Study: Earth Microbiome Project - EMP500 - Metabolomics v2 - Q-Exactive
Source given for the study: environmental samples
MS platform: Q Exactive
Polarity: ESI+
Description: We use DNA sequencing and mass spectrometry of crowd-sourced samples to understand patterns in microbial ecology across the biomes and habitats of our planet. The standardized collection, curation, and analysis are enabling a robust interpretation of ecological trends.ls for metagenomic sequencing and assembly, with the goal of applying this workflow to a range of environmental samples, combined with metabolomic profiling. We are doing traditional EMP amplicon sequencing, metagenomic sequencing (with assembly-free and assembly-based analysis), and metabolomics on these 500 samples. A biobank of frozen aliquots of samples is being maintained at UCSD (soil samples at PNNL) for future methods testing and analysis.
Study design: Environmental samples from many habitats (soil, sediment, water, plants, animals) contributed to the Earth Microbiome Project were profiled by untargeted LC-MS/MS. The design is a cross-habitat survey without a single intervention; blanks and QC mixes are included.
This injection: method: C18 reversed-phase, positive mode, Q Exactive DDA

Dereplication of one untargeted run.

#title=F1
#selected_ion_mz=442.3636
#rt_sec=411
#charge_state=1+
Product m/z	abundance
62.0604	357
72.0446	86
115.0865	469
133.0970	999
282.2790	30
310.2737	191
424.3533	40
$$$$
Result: Best ion formula, uncertain: C24H48N3O4+. Confidence 0.86.
Chance of each structure for C24H47N3O4 [M+H]+: CCC(C)CCCCCCCCC(=O)NC(CC(C)C)C(=O)NC(CCCN)C(=O)O (in silico) 0.07; CCCCCCCCCCCCC(=O)NC(C(=O)NC(CCCN)C(=O)O)C(C)CC (in silico) 0.04; none of these 0.89
Annotated peaks: 62.0604: C2H8NO+; 72.0446: C3H6NO+; 115.0865: C5H11N2O+; 310.2737: C19H36NO2+ (C5H12N2O2 lost); 424.3533: C24H46N3O3+ (H2O lost)

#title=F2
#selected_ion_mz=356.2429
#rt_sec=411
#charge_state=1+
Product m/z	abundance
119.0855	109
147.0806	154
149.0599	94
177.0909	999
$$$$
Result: Ion formula C19H34NO5+; adduct and structure open. Class: Benzodioxoles. Confidence 1.00.
Annotated peaks: 119.0855: C9H11+; 147.0806: C10H11O+; 149.0599: C9H9O2+; 177.0909: C11H13O2+ (C8H21NO3 lost)

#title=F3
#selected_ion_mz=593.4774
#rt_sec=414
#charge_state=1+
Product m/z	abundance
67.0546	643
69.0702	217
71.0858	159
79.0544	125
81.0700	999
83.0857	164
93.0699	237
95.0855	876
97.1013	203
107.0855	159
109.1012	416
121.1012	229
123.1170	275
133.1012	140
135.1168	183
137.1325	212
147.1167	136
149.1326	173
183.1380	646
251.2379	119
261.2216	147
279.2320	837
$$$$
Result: Ion formula C36H65O6+; adduct and structure open. Confidence 0.99.
Annotated peaks: 67.0546: C5H7+; 69.0702: C5H9+; 71.0858: C5H11+; 79.0544: C6H7+; 81.0700: C6H9+; 83.0857: C6H11+; 93.0699: C7H9+; 95.0855: C7H11+; 97.1013: C7H13+; 107.0855: C8H11+; 109.1012: C8H13+; 123.1170: C9H15+; 135.1168: C10H15+; 137.1325: C10H17+; 147.1167: C11H15+; 149.1326: C11H17+; 183.1380: C11H19O2+; 261.2216: C18H29O+; 279.2320: C18H31O2+

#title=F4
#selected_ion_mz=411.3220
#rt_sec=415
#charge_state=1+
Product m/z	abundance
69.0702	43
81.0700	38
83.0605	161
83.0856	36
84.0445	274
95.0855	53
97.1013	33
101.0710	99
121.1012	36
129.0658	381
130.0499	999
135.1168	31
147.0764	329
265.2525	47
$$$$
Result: C23H43N2O4+; most likely C23H42N2O4 as [M+H]+. No structure assigned. Class: Carboxylic acids and derivatives. Confidence 0.99.
Annotated peaks: 69.0702: C5H9+; 83.0605: C4H7N2+; 84.0445: C4H6NO+; 95.0855: C7H11+; 101.0710: C4H9N2O+; 129.0658: C5H9N2O2+; 130.0499: C5H8NO3+; 147.0764: C5H11N2O3+; 265.2525: C18H33O+ (C5H10N2O3 lost)

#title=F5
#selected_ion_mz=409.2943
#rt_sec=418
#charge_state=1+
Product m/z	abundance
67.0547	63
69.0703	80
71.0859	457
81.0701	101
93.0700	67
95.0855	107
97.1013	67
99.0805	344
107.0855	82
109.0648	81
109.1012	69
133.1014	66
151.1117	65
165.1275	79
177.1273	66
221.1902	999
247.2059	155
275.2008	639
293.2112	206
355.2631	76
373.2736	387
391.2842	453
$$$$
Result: Best ion formula, uncertain: C24H41O5+. Confidence 0.75.
Annotated peaks: 67.0547: C5H7+; 69.0703: C5H9+; 71.0859: C5H11+; 81.0701: C6H9+; 93.0700: C7H9+; 95.0855: C7H11+; 97.1013: C7H13+; 99.0805: C6H11O+; 107.0855: C8H11+; 109.0648: C7H9O+; 109.1012: C8H13+; 151.1117: C10H15O+; 165.1275: C11H17O+; 177.1273: C12H17O+; 221.1902: C15H25O+ (C9H16O4 lost); 247.2059: C17H27O+ (C7H14O4 lost); 275.2008: C18H27O2+ (C6H14O3 lost); 293.2112: C18H29O3+ (C6H12O2 lost); 355.2631: C24H35O2+ (3 H2O lost); 373.2736: C24H37O3+ (2 H2O lost); 391.2842: C24H39O4+ (H2O lost)

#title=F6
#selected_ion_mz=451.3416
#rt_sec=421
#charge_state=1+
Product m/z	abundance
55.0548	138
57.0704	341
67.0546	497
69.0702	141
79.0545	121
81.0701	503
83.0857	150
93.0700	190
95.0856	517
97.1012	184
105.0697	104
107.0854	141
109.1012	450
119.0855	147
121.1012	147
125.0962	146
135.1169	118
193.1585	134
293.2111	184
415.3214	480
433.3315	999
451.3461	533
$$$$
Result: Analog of Isomuronic acid (CC(=O)CCCCCCCCCCCCCC1OC(=O)C(C)=C1C(=O)O); mass difference +84.0939, +C6H12. (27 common, 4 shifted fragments) So [M+H]+ of C27H46O5. Treat the relationship as a lead only.
Annotated peaks: 55.0548: C4H7+; 67.0546: C5H7+; 69.0702: C5H9+; 79.0545: C6H7+; 81.0701: C6H9+; 83.0857: C6H11+; 93.0700: C7H9+; 95.0856: C7H11+; 97.1012: C7H13+; 105.0697: C8H9+; 107.0854: C8H11+; 109.1012: C8H13+; 119.0855: C9H11+; 135.1169: C10H15+; 193.1585: C13H21O+; 415.3214: C27H43O3+ (2 H2O lost); 433.3315: C27H45O4+ (H2O lost); 451.3461: C27H47O5+ (precursor)

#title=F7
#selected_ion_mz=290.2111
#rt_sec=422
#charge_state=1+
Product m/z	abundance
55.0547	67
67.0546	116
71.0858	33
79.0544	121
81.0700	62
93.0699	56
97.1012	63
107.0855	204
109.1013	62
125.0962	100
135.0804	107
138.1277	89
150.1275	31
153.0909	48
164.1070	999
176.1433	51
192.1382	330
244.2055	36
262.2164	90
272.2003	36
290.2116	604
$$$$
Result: Ion formula C18H28NO2+; adduct and structure open. Confidence 1.00.
Annotated peaks: 55.0547: C4H7+; 67.0546: C5H7+; 79.0544: C6H7+; 81.0700: C6H9+; 93.0699: C7H9+ (C11H19NO2 lost); 97.1012: C7H13+ (C11H15NO2 lost); 107.0855: C8H11+ (C10H17NO2 lost); 109.1013: C8H13+ (C10H15NO2 lost); 125.0962: C8H13O+ (C10H15NO lost); 135.0804: C9H11O+ (C9H17NO lost); 138.1277: C9H16N+ (C9H12O2 lost); 153.0909: C9H13O2+ (C9H15N lost); 164.1070: C10H14NO+ (C8H14O lost); 176.1433: C12H18N+ (C6H10O2 lost); 192.1382: C12H18NO+ (C6H10O lost); 262.2164: C17H28NO+ (CO lost); 290.2116: C18H28NO2+ (precursor)

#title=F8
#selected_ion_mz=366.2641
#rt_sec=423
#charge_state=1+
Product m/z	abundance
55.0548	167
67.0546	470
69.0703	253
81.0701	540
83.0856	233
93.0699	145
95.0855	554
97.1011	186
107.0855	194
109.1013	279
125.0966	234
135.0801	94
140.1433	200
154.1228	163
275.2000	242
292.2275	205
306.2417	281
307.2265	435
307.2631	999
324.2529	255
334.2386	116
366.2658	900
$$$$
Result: Ion formula C21H36NO4+; adduct and structure open. Confidence 0.99.
Annotated peaks: 55.0548: C4H7+; 67.0546: C5H7+; 69.0703: C5H9+; 81.0701: C6H9+; 83.0856: C6H11+; 93.0699: C7H9+; 95.0855: C7H11+; 97.1011: C7H13+; 107.0855: C8H11+; 109.1013: C8H13+; 125.0966: C8H13O+; 135.0801: C9H11O+; 140.1433: C9H18N+; 154.1228: C9H16NO+; 275.2000: C18H27O2+ (C3H9NO2 lost); 292.2275: C18H30NO2+ (C3H6O2 lost); 306.2417: C19H32NO2+ (C2H4O2 lost); 307.2265: C19H31O3+ (C2H5NO lost); 307.2631: C20H35O2+ (CHNO2 lost); 324.2529: C19H34NO3+ (C2H2O lost); 334.2386: C20H32NO3+ (CH4O lost); 366.2658: C21H36NO4+ (precursor)

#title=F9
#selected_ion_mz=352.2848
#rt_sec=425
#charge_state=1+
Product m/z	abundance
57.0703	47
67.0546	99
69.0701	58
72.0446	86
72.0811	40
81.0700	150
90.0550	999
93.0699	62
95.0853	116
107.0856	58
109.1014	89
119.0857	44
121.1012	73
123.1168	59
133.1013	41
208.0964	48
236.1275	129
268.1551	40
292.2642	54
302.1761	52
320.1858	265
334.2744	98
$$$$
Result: C21H37NO3, [M+H]+: FA 18:2 amide of alanine or an isomer (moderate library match). Class: N-acyl amide.
Annotated peaks: 57.0703: C4H9+; 67.0546: C5H7+; 69.0701: C5H9+; 81.0700: C6H9+; 90.0550: C3H8NO2+; 93.0699: C7H9+; 95.0853: C7H11+; 107.0856: C8H11+; 109.1014: C8H13+; 119.0857: C9H11+; 123.1168: C9H15+; 292.2642: C19H34NO+ (C2H4O2 lost)

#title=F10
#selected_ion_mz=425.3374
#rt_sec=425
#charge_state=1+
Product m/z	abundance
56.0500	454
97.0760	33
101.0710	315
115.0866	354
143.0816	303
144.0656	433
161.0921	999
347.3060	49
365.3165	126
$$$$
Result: C24H45N2O4+; most likely C24H44N2O4 as [M+H]+. No structure assigned. Class: Carboxylic acids and derivatives. Confidence 0.97.
Annotated peaks: 56.0500: C3H6N+; 101.0710: C4H9N2O+; 115.0866: C5H11N2O+; 143.0816: C6H11N2O2+; 144.0656: C6H10NO3+; 161.0921: C6H13N2O3+; 347.3060: C22H39N2O+ (C2H6O3 lost); 365.3165: C22H41N2O2+ (C2H4O2 lost)

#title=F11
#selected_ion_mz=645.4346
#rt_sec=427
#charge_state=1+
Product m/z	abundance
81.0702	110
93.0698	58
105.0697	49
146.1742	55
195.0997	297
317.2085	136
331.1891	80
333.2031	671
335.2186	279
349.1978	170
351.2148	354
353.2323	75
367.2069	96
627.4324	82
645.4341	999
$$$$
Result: C36H62NaO8+; most likely C36H62O8 as [M+Na]+. No structure assigned. Confidence 0.94.
Chance of each structure for C36H62O8 [M+Na]+: CCCCCC1OC1CC1OC1CCCCCCCC(=O)OOC(=O)CCCCCCCC1OC1CC1OC1CCCCC (in silico) 0.07; CCCCCC(=CCC=CCCCCCCCC(=O)OC(CCCCCCC=CCC=C(CCCCC)OO)C(=O)O)OO 0.05; CCCCCC(C=CC=CCCCCCCCC(=O)OOC(=O)CCCCCCCC=CC=CC(CCCCC)OO)OO (in silico) 0.03; none of these 0.85
Annotated peaks: 81.0702: C6H9+; 93.0698: C7H9+; 105.0697: C8H9+; 195.0997: C9H16NaO3+; 317.2085: C18H30NaO3+; 333.2031: C18H30NaO4+; 335.2186: C18H32NaO4+; 349.1978: C18H30NaO5+; 351.2148: C18H32NaO5+; 353.2323: C20H33O5+; 645.4341: C36H62NaO8+ (precursor)

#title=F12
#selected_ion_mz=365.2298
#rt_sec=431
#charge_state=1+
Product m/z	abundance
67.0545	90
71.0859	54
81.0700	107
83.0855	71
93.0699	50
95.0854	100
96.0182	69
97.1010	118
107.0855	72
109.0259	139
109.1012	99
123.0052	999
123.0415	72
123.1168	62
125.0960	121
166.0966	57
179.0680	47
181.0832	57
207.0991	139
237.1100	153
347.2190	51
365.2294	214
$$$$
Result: Ion formula C19H34NaO5+; adduct and structure open. This ion alone may not settle the call. Confidence 0.93.
Annotated peaks: 67.0545: C5H7+; 71.0859: C5H11+; 81.0700: C6H9+; 83.0855: C6H11+; 93.0699: C7H9+; 95.0854: C7H11+; 97.1010: C7H13+; 107.0855: C8H11+; 109.0259: C4H6NaO2+; 109.1012: C8H13+; 123.0052: C4H4NaO3+; 123.0415: C5H8NaO2+; 123.1168: C9H15+; 125.0960: C8H13O+; 179.0680: C8H12NaO3+ (C11H22O2 lost); 181.0832: C8H14NaO3+ (C11H20O2 lost); 207.0991: C10H16NaO3+ (C9H18O2 lost); 237.1100: C11H18NaO4+ (C8H16O lost); 347.2190: C19H32NaO4+ (H2O lost); 365.2294: C19H34NaO5+ (precursor)
